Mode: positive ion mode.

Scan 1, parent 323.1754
{"peakList": [[305.166, 16, "C20H21N2O+ (H2O lost)"], [167.090, 10], [166.200, 7], [166.086, 100, "C9H12NO2+ (C11H11N lost)"], [156.081, 9, "C11H10N+ (C9H13NO2 lost)"], [148.112, 21, "C10H14N+ (C10H9NO2 lost)"], [144.080, 30, "C10H10N+ (C10H13NO2 lost)"], [136.113, 12, "C9H14N+ (C11H9NO2 lost)"], [123.100, 6], [122.096, 69, "C8H12N+"]]}
Call: Putatively Panarine (C20H22N2O2, [M+H]+): O=C([O-])C1C2CC3c4[nH]c5ccccc5c4CC1[N+]3(C)CC2=CC.

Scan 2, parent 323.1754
{"peakList": [[151.063, 46], [143.073, 21], [132.081, 29, "C9H10N+ (C11H13NO2 lost)"], [130.066, 25, "C9H8N+ indolylmethyl (quinolinium)"], [128.060, 30], [122.097, 36, "C8H12N+"], [120.081, 44, "C8H10N+"], [117.061, 20], [107.073, 100], [106.066, 26, "C7H8N+"]]}
Call: [M+H]+, C20H22N2O2, CC=C1C[N+]2(C)C3CC1C(C(=O)[O-])C2Cc1c3[nH]c2ccccc12, Panarine [level 2].

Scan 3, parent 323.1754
{"peakList": [[166.086, 85, "C9H12NO2+ (C11H11N lost)"], [151.064, 40], [144.081, 54, "C10H10N+ (C10H13NO2 lost)"], [132.081, 23, "C9H10N+ (C11H13NO2 lost)"], [130.066, 21, "C9H8N+ indolylmethyl (quinolinium)"], [129.070, 21, "C10H9+ (C10H14N2O2 lost)"], [122.096, 100, "C8H12N+"], [121.088, 17], [120.081, 34, "C8H10N+"], [107.073, 58]]}
Call: C20H22N2O2, seen as [M+H]+. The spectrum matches Panarine, CC=C1C[N+]2(C)C3CC1C(C(=O)[O-])C2Cc1c3[nH]c2ccccc12 (MSI level 2).

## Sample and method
Preparation in this study: Each alkaloid diluted to 1 mg/mL in methanol; Agilent 1260 HPLC with 6530 ESI-Q-TOF, positive mode, Sunfire C18 column, water/methanol formic acid gradient 30 min, MS/MS at 30, 50, 70 eV.
Method: Agilent 6530 ESI-Q-TOF positive mode, C18, MS/MS 30/50/70 eV
Run type: standard
Extract: methanol
Material: standard: Panarine
Project: MetaboLights MTBLS142 - GNPS Collected tandem mass spectrometry data on monoterpene indole alkaloids from natural product chemistry research
Keywords: GNPS Metabolomics MetaboLights
